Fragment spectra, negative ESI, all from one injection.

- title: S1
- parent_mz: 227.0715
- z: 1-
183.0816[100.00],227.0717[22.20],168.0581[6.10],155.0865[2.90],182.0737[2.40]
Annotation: C14H11O3-; most likely C14H12O3 as [M-H]-. No structure assigned. Class: Benzene and substituted derivatives. Estimated probability 1.00. Energy setting: 27.5.
Annotated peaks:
183.0816: C13H11O-
227.0717: C14H11O3- precursor

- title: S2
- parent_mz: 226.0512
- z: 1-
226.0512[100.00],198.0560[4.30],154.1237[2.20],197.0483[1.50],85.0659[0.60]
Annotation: C13H8NO3-; most likely C13H9NO3 as [M-H]-. No structure assigned. Estimated probability 0.93. Energy setting: 27.5.
Ranked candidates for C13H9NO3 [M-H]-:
0.28 Clausine Z, O=Cc1cc(O)c2[nH]c3ccc(O)cc3c2c1
0.09 3-Formyl-2-hydroxy-6-methoxycarbazole, O=Cc1cc2c(cc1O)[nH]c1ccc(O)cc12
0.08 Clausine O, O=Cc1cc2c(cc1O)[nH]c1cc(O)ccc12
0.04 Clauszoline M, O=Cc1cc2c(cc1O)[nH]c1c(O)cccc12
0.51 something else
Annotated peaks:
197.0483: C12H7NO2-•
198.0560: C12H8NO2-
226.0512: C13H8NO3- precursor

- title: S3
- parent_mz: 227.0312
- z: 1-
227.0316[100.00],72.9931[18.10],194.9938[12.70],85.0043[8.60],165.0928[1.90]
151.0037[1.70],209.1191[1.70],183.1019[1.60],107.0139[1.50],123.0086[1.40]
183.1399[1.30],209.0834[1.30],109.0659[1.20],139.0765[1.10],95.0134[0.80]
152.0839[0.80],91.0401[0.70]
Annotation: Ion formula probably C8H7N2O6-. Estimated probability 0.63. Energy setting: 27.5.
Annotated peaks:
72.9931: C2HO3-
85.0043: C2HN2O2-
95.0134: C5H3O2-
227.0316: C8H7N2O6- precursor

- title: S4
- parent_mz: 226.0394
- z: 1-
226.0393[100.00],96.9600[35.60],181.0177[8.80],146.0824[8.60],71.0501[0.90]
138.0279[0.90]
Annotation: C6H12NO6S-; most likely C6H13NO6S as [M-H]-. No structure assigned. Estimated probability 1.00. Energy setting: 27.5.
Ranked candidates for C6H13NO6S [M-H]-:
0.15 CC(C)(COS(=O)(=O)O)C(O)C(N)=O (in silico)
0.85 something else
Annotated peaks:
96.9600: HO4S-
146.0824: C6H12NO3-
181.0177: C5H9O5S-
226.0393: C6H12NO6S- precursor

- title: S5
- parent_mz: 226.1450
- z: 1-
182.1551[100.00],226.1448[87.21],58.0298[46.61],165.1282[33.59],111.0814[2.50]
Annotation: C12H20NO3-; most likely C12H21NO3 as [M-H]-. No structure assigned. Estimated probability 0.99. Energy setting: 27.5.
Ranked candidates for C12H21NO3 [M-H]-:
0.06 2-acetamidodec-9-enoic acid, C=CCCCCCCC(NC(C)=O)C(=O)O
0.94 something else
Annotated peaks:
58.0298: C2H4NO-
165.1282: C11H17O-
182.1551: C11H20NO-
226.1448: C12H20NO3- precursor

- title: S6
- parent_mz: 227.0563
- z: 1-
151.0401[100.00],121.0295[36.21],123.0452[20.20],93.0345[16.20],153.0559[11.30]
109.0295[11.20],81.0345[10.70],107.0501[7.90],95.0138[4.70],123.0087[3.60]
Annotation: C10H11O6-; most likely C10H12O6 as [M-H]-. No structure assigned. Estimated probability 0.86. Energy setting: 27.5.
Annotated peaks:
81.0345: C5H5O-
93.0345: C6H5O-
95.0138: C5H3O2-
107.0501: C7H7O-
109.0295: C6H5O2-
121.0295: C7H5O2-
123.0452: C7H7O2-
151.0401: C8H7O3-
153.0559: C8H9O3-

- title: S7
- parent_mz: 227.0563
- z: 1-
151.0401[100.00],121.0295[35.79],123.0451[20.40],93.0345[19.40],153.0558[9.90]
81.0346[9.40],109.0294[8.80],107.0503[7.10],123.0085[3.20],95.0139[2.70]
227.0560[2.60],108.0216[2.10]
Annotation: C10H11O6-; most likely C10H12O6 as [M-H]-. No structure assigned. Estimated probability 0.86. Energy setting: 27.5.
Annotated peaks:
81.0346: C5H5O-
93.0345: C6H5O-
107.0503: C7H7O-
109.0294: C6H5O2-
121.0295: C7H5O2-
123.0451: C7H7O2-
151.0401: C8H7O3-
153.0558: C8H9O3-
227.0560: C10H11O6- precursor

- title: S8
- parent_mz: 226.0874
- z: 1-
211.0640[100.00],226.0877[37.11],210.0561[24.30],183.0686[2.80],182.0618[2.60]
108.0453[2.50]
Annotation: C14H12NO2-; most likely C14H13NO2 as [M-H]-. No structure assigned. Estimated probability 0.99. Energy setting: 27.5.
Ranked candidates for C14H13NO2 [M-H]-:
0.32 Koenoline, COc1cc(CO)cc2c1[nH]c1ccccc12
0.05 5-methoxy-3-methyl-9H-carbazol-2-ol, COc1cccc2[nH]c3cc(O)c(C)cc3c12
0.04 2-methoxy-4-[(E)-2-pyridin-4-ylethenyl]phenol, COc1cc(C=Cc2ccncc2)ccc1O
0.59 something else
Annotated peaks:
210.0561: C13H8NO2-
211.0640: C13H9NO2-•
226.0877: C14H12NO2- precursor

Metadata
Species named by the depositors: Coptis chinensis
Acquired on: Q Exactive
Data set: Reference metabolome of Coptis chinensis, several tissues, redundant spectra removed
